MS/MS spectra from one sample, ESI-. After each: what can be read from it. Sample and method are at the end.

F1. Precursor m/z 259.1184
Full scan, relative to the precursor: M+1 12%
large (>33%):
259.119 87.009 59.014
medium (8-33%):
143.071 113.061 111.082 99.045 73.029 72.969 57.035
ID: The ion is C12H19O6-. (p = 1.00). Observed at 9.8 min. CE 30.
Assigned peaks: 259.119: precursor | 143.071: C7H11O3- | 113.061: C6H9O2- | 111.082: C7H11O- | 99.045: C5H7O2- | 87.009: C3H3O3- | 73.029: C3H5O2- | 59.014: C2H3O2- | 57.035: C3H5O-

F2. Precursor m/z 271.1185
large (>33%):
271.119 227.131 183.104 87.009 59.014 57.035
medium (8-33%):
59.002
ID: The ion is C13H19O6-. (p = 0.99). Observed at 9.8 min. CE 30.
Assigned peaks: 271.119: precursor | 183.104: C10H15O3- | 87.009: C3H3O3- | 59.014: C2H3O2- | 57.035: C3H5O-

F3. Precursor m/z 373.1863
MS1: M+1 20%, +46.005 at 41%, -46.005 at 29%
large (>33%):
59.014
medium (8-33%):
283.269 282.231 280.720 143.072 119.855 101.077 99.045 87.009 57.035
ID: The ion is C18H29O8-. (p = 0.98). Observed at 9.9 min. CE 30.
Assigned peaks: 143.072: C7H11O3- | 99.045: C5H7O2- | 87.009: C3H3O3- | 59.014: C2H3O2- | 57.035: C3H5O-

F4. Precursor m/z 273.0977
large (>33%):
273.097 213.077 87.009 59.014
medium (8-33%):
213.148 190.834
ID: The ion is C12H17O7-. (p = 0.94). Observed at 9.9 min. CE 30.
Assigned peaks: 273.097: precursor | 213.077: C10H13O5- | 87.009: C3H3O3- | 59.014: C2H3O2-

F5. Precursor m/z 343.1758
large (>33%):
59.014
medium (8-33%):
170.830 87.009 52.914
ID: The ion is C17H27O7-. (p = 0.96). Observed at 9.9 min. CE 30.
Assigned peaks: 87.009: C3H3O3- | 59.014: C2H3O2-

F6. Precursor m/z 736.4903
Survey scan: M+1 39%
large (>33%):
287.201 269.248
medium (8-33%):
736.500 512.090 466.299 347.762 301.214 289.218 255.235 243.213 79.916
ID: Likely formula C41H72NO8P ([M-H]-, ion C41H71NO8P-). Class: Glycerophospholipids. (p = 0.92). Observed at 9.9 min. CE 30.
Assigned peaks: 736.500: precursor | 289.218: C19H29O2- | 287.201: C19H27O2- | 269.248: C17H33O2-

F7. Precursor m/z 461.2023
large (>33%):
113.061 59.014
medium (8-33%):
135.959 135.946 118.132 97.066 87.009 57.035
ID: The ion is C21H33O11-. (p = 0.99). Observed at 9.9 min. CE 30.
Assigned peaks: 113.061: C6H9O2- | 97.066: C6H9O- | 87.009: C3H3O3- | 59.014: C2H3O2- | 57.035: C3H5O-

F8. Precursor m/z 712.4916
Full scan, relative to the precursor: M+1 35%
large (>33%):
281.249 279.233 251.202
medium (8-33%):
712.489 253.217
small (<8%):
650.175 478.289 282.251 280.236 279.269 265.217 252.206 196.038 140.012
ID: [M-H]- of PE 34:3, C39H72NO8P (rule-based lipid annotation). Observed at 9.9 min. CE 30.
Assigned peaks: 712.489: precursor | 281.249: C18H33O2- | 279.269: C19H35O- | 279.233: C18H31O2- | 265.217: C17H29O2- | 253.217: C16H29O2- | 251.202: C16H27O2- | 196.038: C5H11NO5P- | 140.012: C2H7NO4P-

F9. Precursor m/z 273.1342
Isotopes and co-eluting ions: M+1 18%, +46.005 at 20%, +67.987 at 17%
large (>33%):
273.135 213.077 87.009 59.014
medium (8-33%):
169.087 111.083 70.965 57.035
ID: The ion is C13H21O6-. (p = 1.00). Observed at 9.9 min. CE 30.
Assigned peaks: 273.135: precursor | 213.077: C10H13O5- | 169.087: C9H13O3- | 87.009: C3H3O3- | 59.014: C2H3O2- | 57.035: C3H5O-

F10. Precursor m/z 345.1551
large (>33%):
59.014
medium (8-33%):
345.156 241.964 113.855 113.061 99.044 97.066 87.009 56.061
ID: The ion is C16H25O8-. (p = 0.97). Observed at 9.9 min. CE 30.
Assigned peaks: 345.156: precursor | 113.061: C6H9O2- | 99.044: C5H7O2- | 97.066: C6H9O- | 87.009: C3H3O3- | 59.014: C2H3O2-

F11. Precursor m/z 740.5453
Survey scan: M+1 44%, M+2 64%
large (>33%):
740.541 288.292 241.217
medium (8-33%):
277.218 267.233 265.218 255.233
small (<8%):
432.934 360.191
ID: Not annotated. Observed at 9.9 min. CE 30.

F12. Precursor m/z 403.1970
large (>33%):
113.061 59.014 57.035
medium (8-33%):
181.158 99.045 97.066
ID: The ion is C19H31O9-. (p = 0.99). Observed at 9.9 min. CE 30.
Assigned peaks: 113.061: C6H9O2- | 99.045: C5H7O2- | 97.066: C6H9O- | 59.014: C2H3O2- | 57.035: C3H5O-

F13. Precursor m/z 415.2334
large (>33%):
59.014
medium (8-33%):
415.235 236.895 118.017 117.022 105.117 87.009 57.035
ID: The ion is C21H35O8-. (p = 0.99). Observed at 9.9 min. CE 30.
Assigned peaks: 415.235: precursor | 87.009: C3H3O3- | 59.014: C2H3O2- | 57.035: C3H5O-

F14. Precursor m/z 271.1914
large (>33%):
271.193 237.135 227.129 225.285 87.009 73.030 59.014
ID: The ion is C15H27O4-. (p = 1.00). Observed at 9.9 min. CE 30.
Assigned peaks: 271.193: precursor | 227.129: C12H19O4- | 87.009: C3H3O3- | 73.030: C3H5O2- | 59.014: C2H3O2-

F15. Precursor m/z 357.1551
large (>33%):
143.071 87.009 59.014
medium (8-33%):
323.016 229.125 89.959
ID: The ion is C17H25O8-. (p = 0.96). Observed at 9.9 min. CE 30.
Assigned peaks: 143.071: C7H11O3- | 87.009: C3H3O3- | 59.014: C2H3O2-

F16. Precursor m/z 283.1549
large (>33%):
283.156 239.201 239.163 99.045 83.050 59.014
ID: The ion is C15H23O5-. (p = 1.00). Observed at 9.9 min. CE 30.
Assigned peaks: 283.156: precursor | 99.045: C5H7O2- | 83.050: C5H7O- | 59.014: C2H3O2-

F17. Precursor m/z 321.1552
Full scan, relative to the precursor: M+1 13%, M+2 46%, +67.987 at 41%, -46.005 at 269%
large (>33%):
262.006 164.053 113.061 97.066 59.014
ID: The ion is C14H25O8-. (p = 0.95). Observed at 9.9 min. CE 30.
Assigned peaks: 113.061: C6H9O2- | 97.066: C6H9O- | 59.014: C2H3O2-

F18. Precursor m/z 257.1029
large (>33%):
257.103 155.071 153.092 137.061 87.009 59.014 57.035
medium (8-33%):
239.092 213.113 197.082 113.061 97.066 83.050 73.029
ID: The ion is C12H17O6-. (p = 0.99). Observed at 9.9 min. CE 30.
Assigned peaks: 257.103: precursor | 239.092: C12H15O5- | 213.113: C11H17O4- | 197.082: C10H13O4- | 155.071: C8H11O3- | 153.092: C9H13O2- | 137.061: C8H9O2- | 113.061: C6H9O2- | 97.066: C6H9O- | 87.009: C3H3O3- | 83.050: C5H7O- | 73.029: C3H5O2- | 59.014: C2H3O2- | 57.035: C3H5O-

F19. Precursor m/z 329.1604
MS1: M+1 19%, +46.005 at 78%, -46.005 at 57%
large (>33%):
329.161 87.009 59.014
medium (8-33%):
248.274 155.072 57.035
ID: Ion formula probably C16H25O7-. (p = 0.75). Observed at 9.9 min. CE 30.
Assigned peaks: 329.161: precursor | 155.072: C8H11O3- | 87.009: C3H3O3- | 59.014: C2H3O2- | 57.035: C3H5O-

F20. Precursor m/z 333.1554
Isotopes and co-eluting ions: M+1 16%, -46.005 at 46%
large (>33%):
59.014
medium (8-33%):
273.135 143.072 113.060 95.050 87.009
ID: The ion is C15H25O8-. (p = 0.98). Observed at 9.9 min. CE 30.
Assigned peaks: 273.135: C13H21O6- | 143.072: C7H11O3- | 113.060: C6H9O2- | 95.050: C6H7O- | 87.009: C3H3O3- | 59.014: C2H3O2-

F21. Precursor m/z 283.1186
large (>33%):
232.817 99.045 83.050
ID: The ion is C14H19O6-. (p = 0.90). Observed at 9.9 min. CE 30.
Assigned peaks: 99.045: C5H7O2- | 83.050: C5H7O-

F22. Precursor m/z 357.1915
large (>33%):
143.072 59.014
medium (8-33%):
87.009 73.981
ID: The ion is C18H29O7-. (p = 0.94). Observed at 9.9 min. CE 30.
Assigned peaks: 87.009: C3H3O3- | 59.014: C2H3O2-

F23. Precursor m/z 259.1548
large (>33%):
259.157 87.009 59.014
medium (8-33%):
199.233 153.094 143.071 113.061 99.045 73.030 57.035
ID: The ion is C13H23O5-. (p = 1.00). Observed at 9.9 min. CE 30.
Assigned peaks: 259.157: precursor | 143.071: C7H11O3- | 113.061: C6H9O2- | 99.045: C5H7O2- | 87.009: C3H3O3- | 73.030: C3H5O2- | 59.014: C2H3O2- | 57.035: C3H5O-

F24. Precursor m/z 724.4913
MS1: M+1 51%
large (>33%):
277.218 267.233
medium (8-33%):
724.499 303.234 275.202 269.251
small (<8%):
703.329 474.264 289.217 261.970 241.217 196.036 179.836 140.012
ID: PE 17:1_18:3, C40H72NO8P, [M-H]-; phosphatidylethanolamine by its class-specific fragments. Double-bond positions are not determined. Observed at 9.9 min. CE 30.
Assigned peaks: 724.499: precursor | 289.217: C19H29O2- | 277.218: C18H29O2- | 275.202: C18H27O2- | 267.233: C17H31O2- | 241.217: C15H29O2- | 140.012: C2H7NO4P-

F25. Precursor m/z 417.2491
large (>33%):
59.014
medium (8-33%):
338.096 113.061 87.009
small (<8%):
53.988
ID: The ion is C21H37O8-. (p = 0.95). Observed at 9.9 min. CE 30.
Assigned peaks: 113.061: C6H9O2- | 87.009: C3H3O3- | 59.014: C2H3O2-

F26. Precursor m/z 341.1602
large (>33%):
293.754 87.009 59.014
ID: The ion is C17H25O7-. (p = 0.98). Observed at 9.9 min. CE 30.
Assigned peaks: 87.009: C3H3O3- | 59.014: C2H3O2-

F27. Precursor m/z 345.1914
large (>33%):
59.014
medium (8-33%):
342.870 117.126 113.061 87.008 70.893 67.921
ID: The ion is C17H29O7-. (p = 0.97). Observed at 9.9 min. CE 30.
Assigned peaks: 113.061: C6H9O2- | 87.008: C3H3O3- | 59.014: C2H3O2-

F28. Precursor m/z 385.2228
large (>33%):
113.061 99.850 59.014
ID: The ion is C20H33O7-. (p = 0.91). Observed at 9.9 min. CE 30.
Assigned peaks: 113.061: C6H9O2- | 59.014: C2H3O2-

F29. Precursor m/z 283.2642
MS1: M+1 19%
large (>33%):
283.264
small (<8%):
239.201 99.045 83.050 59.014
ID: The ion is C18H35O2-. May be an in-source fragment. (p = 0.97). Observed at 9.9 min. CE 30.
Assigned peaks: 283.264: precursor | 239.201: C15H27O2- | 99.045: C5H7O2- | 83.050: C5H7O- | 59.014: C2H3O2-

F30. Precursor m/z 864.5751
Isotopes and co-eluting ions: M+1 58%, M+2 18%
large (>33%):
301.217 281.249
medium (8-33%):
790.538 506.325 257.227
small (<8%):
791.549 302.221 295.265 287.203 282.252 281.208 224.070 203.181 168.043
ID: Head-group and chain ions give phosphatidylcholine: PC 18:1_20:5, C46H80NO8P, [M+CH3COO]-. Observed at 9.9 min. CE 30.
Assigned peaks: 790.538: C45H77NO8P- | 506.325: C25H49NO7P- | 301.217: C20H29O2- | 281.249: C18H33O2- | 257.227: C19H29- | 224.070: C7H15NO5P- | 168.043: C4H11NO4P-

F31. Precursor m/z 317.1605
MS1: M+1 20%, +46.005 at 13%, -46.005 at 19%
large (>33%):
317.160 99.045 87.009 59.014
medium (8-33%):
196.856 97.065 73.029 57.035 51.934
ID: The ion is C15H25O7-. (p = 0.92). Observed at 9.9 min. CE 30.
Assigned peaks: 317.160: precursor | 99.045: C5H7O2- | 97.065: C6H9O- | 87.009: C3H3O3- | 73.029: C3H5O2- | 59.014: C2H3O2- | 57.035: C3H5O-

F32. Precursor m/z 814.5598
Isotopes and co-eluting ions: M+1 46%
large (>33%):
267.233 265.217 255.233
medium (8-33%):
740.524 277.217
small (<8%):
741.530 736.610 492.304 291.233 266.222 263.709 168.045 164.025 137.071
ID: [M+CH3COO]- of PC 34:3, C42H78NO8P (rule-based lipid annotation). Observed at 9.9 min. CE 30.
Assigned peaks: 740.524: C41H75NO8P- | 277.217: C18H29O2- | 267.233: C17H31O2- | 265.217: C17H29O2- | 255.233: C16H31O2- | 168.045: C11H6NO-

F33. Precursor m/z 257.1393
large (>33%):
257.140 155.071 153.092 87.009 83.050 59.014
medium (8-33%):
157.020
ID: The ion is C13H21O5-. (p = 0.99). Observed at 9.9 min. CE 30.
Assigned peaks: 257.140: precursor | 155.071: C8H11O3- | 153.092: C9H13O2- | 87.009: C3H3O3- | 83.050: C5H7O- | 59.014: C2H3O2-

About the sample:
Source: Caenorhabditis elegans
Instrument: Thermo Orbitrap ID-X Tribrid
Preparation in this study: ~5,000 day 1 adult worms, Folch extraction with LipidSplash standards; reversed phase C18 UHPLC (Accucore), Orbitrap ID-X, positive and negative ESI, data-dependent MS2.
This injection: material: whole worms (day 1 adults); method: negative mode lipidomics, C18; medium: NGM plates with OP50, 51 mM NaCl; genotype: osm-8(dr170) ptr-23(dr180) double mutant; time: day 1 adult
Project: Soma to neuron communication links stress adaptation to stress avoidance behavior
